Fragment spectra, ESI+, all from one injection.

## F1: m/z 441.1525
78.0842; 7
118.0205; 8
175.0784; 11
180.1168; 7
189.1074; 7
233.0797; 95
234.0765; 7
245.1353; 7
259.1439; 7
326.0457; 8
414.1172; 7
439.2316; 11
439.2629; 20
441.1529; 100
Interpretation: The ion is C22H26NaO8+. Estimated probability 0.91. Retention time: 3.7 min.

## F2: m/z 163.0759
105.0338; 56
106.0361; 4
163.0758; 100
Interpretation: The ion is C10H11O2+. Estimated probability 1.00. Retention time: 4.1 min.
Chance of each structure: Allyl benzoate, C=CCOC(=O)c1ccccc1 as [M+H]+ 0.28 | Benzoylacetone, CC(=O)CC(=O)c1ccccc1 as [M+H]+ 0.11 | 3-hydroxypropyl benzoate, O=C(OCCCO)c1ccccc1 as [M+H-H2O]+ 0.06 | none of these 0.55
Peak assignments: 105.0338: C7H5O+ (loss of C3H6O) | 163.0758: C10H11O2+ precursor

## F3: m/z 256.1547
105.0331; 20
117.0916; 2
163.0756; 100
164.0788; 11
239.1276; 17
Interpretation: The ion is C13H22NO4+. Class: Benzene and substituted derivatives. Estimated probability 1.00. Retention time: 4.1 min.
Peak assignments: 105.0331: C7H5O+ (loss of C6H17NO3) | 163.0756: C10H11O2+ (loss of C3H11NO2) | 239.1276: C13H19O4+ (loss of NH3)

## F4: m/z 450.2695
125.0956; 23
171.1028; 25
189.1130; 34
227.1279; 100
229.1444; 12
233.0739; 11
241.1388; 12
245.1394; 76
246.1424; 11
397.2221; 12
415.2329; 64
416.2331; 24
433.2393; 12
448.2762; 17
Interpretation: Tentative composition C21H40NO9+. Retention time: 4.4 min.
Peak assignments: 125.0956: C8H13O+ | 189.1130: C9H17O4+ | 227.1279: C12H19O4+ | 229.1444: C12H21O4+ | 245.1394: C12H21O5+ | 397.2221: C21H33O7+ (loss of 2 H2O + NH3) | 415.2329: C21H35O8+ (loss of H2O + NH3)

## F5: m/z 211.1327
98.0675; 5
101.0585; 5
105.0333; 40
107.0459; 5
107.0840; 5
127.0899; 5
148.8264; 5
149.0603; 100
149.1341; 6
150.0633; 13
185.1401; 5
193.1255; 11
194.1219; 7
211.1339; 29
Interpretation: The ion is C12H19O3+. Estimated probability 0.97. Retention time: 4.5 min.
Peak assignments: 105.0333: C7H5O+ (loss of C5H14O2) | 149.0603: C9H9O2+ (loss of C3H10O) | 211.1339: C12H19O3+ precursor

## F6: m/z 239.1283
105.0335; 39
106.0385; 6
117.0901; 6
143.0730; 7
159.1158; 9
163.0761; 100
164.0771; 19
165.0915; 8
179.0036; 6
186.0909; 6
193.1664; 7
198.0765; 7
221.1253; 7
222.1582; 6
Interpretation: Ion C13H19O4+, likely [M+H]+ of C13H18O4; structure open. Class: Benzene and substituted derivatives. Estimated probability 0.93. Retention time: 4.7 min.
Chance of each structure for C13H18O4 [M+H]+: 1-(2-hydroxypropoxy)propan-2-yl benzoate, CC(O)COCC(C)OC(=O)c1ccccc1 0.38 | 1-(1-hydroxypropan-2-yloxy)propan-2-yl benzoate, CC(CO)OCC(C)OC(=O)c1ccccc1 0.08 | none of these 0.54
Peak assignments: 105.0335: C7H5O+ (loss of C6H14O3) | 117.0901: C6H13O2+ (loss of C7H6O2) | 159.1158: C12H15+ (loss of CH4O4) | 163.0761: C10H11O2+ (loss of C3H8O2) | 165.0915: C10H13O2+ (loss of C3H6O2)

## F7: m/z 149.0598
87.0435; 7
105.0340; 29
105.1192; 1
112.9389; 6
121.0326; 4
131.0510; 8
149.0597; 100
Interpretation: Ion C9H9O2+, likely [M+H]+ of C9H8O2; structure open. Estimated probability 0.99. Retention time: 5.0 min.
Chance of each structure for C9H8O2 [M+H]+: Cinnamic acid, O=C(O)C=Cc1ccccc1 0.47 | Vinyl benzoate, C=COC(=O)c1ccccc1 0.07 | none of these 0.46
Peak assignments: 105.0340: C7H5O+ (loss of C2H4O) | 149.0597: C9H9O2+ precursor

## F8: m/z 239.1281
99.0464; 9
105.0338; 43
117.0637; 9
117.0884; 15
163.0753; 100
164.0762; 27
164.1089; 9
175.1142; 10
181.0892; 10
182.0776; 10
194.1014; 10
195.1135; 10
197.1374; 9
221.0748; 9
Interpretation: Ion C13H19O4+, likely [M+H]+ of C13H18O4; structure open. Class: Benzene and substituted derivatives. Estimated probability 0.93. Retention time: 5.3 min.
Chance of each structure for C13H18O4 [M+H]+: 1-(2-hydroxypropoxy)propan-2-yl benzoate, CC(O)COCC(C)OC(=O)c1ccccc1 0.37 | 1-(1-hydroxypropan-2-yloxy)propan-2-yl benzoate, CC(CO)OCC(C)OC(=O)c1ccccc1 0.06 | none of these 0.57
Peak assignments: 105.0338: C7H5O+ (loss of C6H14O3) | 163.0753: C10H11O2+ (loss of C3H8O2)

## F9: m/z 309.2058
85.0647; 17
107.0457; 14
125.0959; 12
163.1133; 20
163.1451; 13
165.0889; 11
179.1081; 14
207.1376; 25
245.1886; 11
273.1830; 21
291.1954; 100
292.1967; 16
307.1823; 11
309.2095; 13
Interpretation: The ion is C18H29O4+. Estimated probability 0.96. Retention time: 5.3 min.
Peak assignments: 85.0647: C5H9O+ | 125.0959: C8H13O+ (loss of C10H16O3) | 207.1376: C13H19O2+ (loss of C5H10O2) | 245.1886: C17H25O+ (loss of CH2O2 + H2O) | 291.1954: C18H27O3+ (loss of H2O) | 309.2095: C18H29O4+ precursor

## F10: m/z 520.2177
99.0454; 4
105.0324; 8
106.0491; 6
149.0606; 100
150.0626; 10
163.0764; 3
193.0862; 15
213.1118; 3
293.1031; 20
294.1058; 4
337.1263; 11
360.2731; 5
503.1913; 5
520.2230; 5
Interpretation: Ion C26H34NO10+, likely [M+NH4]+ of C26H30O10; structure open. Class: Benzene and substituted derivatives. Estimated probability 0.92. Retention time: 5.6 min.
Chance of each structure for C26H30O10 [M+NH4]+: O=C(CCC(=O)OCCOCCOC(=O)c1ccccc1)OCCOCCOC(=O)c1ccccc1 (in silico) 0.23 | none of these 0.77
Peak assignments: 149.0606: C9H9O2+ | 193.0862: C11H13O3+ | 293.1031: C15H17O6+ | 337.1263: C17H21O7+ (loss of C9H13NO3) | 503.1913: C26H31O10+ (loss of NH3) | 520.2230: C26H34NO10+ precursor

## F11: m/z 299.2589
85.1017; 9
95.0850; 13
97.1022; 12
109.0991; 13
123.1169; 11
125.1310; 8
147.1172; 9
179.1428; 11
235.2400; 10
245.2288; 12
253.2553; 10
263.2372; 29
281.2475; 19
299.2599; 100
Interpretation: The ion is C18H35O3+. Estimated probability 1.00. Retention time: 5.7 min.
Peak assignments: 85.1017: C6H13+ | 95.0850: C7H11+ | 97.1022: C7H13+ | 123.1169: C9H15+ (loss of C9H20O3) | 147.1172: C11H15+ (loss of C7H20O3) | 263.2372: C18H31O+ (loss of 2 H2O) | 281.2475: C18H33O2+ (loss of H2O) | 299.2599: C18H35O3+ precursor

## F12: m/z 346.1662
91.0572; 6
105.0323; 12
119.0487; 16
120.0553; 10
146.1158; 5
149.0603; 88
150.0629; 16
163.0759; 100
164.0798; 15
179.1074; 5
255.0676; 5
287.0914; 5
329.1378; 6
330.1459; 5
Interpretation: Ion C19H24NO5+, likely [M+NH4]+ of C19H20O5; structure open. Class: Benzene and substituted derivatives. Estimated probability 0.93. Retention time: 5.8 min.
Chance of each structure for C19H20O5 [M+NH4]+: 2-(2-benzoyloxyethoxy)ethyl 4-methylbenzoate, Cc1ccc(C(=O)OCCOCCOC(=O)c2ccccc2)cc1 0.40 | none of these 0.60
Peak assignments: 119.0487: C8H7O+ | 149.0603: C9H9O2+ (loss of C10H15NO3) | 163.0759: C10H11O2+ (loss of C9H13NO3) | 179.1074: C11H15O2+ (loss of C8H9NO3) | 287.0914: C16H15O5+ (loss of C3H9N) | 329.1378: C19H21O5+ (loss of NH3)

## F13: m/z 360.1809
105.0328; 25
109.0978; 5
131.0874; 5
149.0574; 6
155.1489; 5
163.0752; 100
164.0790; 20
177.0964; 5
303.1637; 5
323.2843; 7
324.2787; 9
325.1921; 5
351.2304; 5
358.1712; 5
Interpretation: The ion is C20H26NO5+. Estimated probability 0.96. Retention time: 5.9 min.
Peak assignments: 105.0328: C7H5O+ | 163.0752: C10H11O2+ (loss of C10H15NO3)

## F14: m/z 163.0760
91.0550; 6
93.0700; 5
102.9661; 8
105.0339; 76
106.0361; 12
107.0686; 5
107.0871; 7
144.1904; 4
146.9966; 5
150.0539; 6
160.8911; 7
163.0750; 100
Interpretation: The ion is C10H11O2+. May be an in-source fragment. Estimated probability 0.96. Retention time: 6.0 min.
Peak assignments: 91.0550: C7H7+ (loss of C3H4O2) | 93.0700: C7H9+ (loss of C3H2O2) | 105.0339: C7H5O+ (loss of C3H6O) | 163.0750: C10H11O2+ precursor

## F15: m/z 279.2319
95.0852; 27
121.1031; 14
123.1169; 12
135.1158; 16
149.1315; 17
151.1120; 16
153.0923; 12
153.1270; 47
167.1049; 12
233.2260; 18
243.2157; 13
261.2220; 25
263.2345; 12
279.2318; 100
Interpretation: The ion is C18H31O2+. Estimated probability 1.00. Retention time: 6.5 min.
Peak assignments: 95.0852: C7H11+ (loss of C11H20O2) | 123.1169: C9H15+ (loss of C9H16O2) | 149.1315: C11H17+ (loss of C7H14O2) | 151.1120: C10H15O+ (loss of C8H16O) | 153.1270: C10H17O+ (loss of C8H14O) | 233.2260: C17H29+ (loss of CH2O2) | 261.2220: C18H29O+ (loss of H2O) | 279.2318: C18H31O2+ precursor

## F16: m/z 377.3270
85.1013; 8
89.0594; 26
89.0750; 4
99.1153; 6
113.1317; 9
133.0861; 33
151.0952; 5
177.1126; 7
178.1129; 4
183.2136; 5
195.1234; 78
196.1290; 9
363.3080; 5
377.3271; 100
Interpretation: Ion C21H45O5+, likely [M+H]+ of C21H44O5; structure open. Class: Organooxygen compounds. Estimated probability 0.95. Retention time: 6.7 min.
Chance of each structure for C21H44O5 [M+H]+: 2-[2-[2-(2-tridecoxyethoxy)ethoxy]ethoxy]ethanol, CCCCCCCCCCCCCOCCOCCOCCOCCO 0.43 | 2-[2-[2-[2-(11-methyldodecoxy)ethoxy]ethoxy]ethoxy]ethanol, CC(C)CCCCCCCCCCOCCOCCOCCOCCO 0.05 | none of these 0.52
Peak assignments: 85.1013: C6H13+ | 113.1317: C8H17+ | 195.1234: C8H19O5+ (loss of C13H26) | 377.3271: C21H45O5+ precursor

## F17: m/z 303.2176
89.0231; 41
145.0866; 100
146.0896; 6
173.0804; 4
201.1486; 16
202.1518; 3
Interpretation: Ion C16H31O5+, likely [M+H]+ of C16H30O5; structure open. Class: Fatty Acyls. Estimated probability 0.99. Retention time: 6.8 min.
Chance of each structure for C16H30O5 [M+H]+: dibutyl 2-butoxybutanedioate, CCCCOC(=O)CC(OCCCC)C(=O)OCCCC 0.50 | bis(2-methylpropyl) 2-(2-methylpropoxy)butanedioate, CC(C)COC(=O)CC(OCC(C)C)C(=O)OCC(C)C 0.15 | none of these 0.35
Peak assignments: 89.0231: C3H5O3+ | 145.0866: C7H13O3+ (loss of C9H18O2) | 173.0804: C8H13O4+ (loss of C8H18O) | 201.1486: C11H21O3+ (loss of C5H10O2)

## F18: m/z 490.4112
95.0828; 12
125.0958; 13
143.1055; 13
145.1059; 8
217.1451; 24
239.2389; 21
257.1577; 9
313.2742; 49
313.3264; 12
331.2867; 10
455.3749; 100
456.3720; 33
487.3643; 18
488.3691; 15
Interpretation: The ion is C27H56NO6+. Another ion of the same compound would help confirm this. Estimated probability 0.91. Retention time: 8.0 min.
Peak assignments: 125.0958: C8H13O+ | 217.1451: C14H19NO+• | 313.2742: C19H37O3+ (loss of C8H19NO3) | 455.3749: C27H51O5+ (loss of H2O + NH3)

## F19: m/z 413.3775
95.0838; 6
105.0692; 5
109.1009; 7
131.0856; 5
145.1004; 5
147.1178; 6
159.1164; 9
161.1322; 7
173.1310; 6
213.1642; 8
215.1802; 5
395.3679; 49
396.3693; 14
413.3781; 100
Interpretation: The ion is C29H49O+. Estimated probability 0.99. Retention time: 8.0 min.
Peak assignments: 105.0692: C8H9+ | 109.1009: C8H13+ | 131.0856: C10H11+ | 145.1004: C11H13+ | 147.1178: C11H15+ | 159.1164: C12H15+ | 161.1322: C12H17+ | 213.1642: C16H21+ | 215.1802: C16H23+ (loss of C13H26O) | 395.3679: C29H47+ (loss of H2O) | 413.3781: C29H49O+ precursor

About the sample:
Source: Homo sapiens
Mass spectrometer: maXis
Preparation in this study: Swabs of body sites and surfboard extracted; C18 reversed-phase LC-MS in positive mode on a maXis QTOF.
Material: skin swab: Nose
Method: C18 reversed phase, positive mode, maXis
Title: Surferbiome Ireland
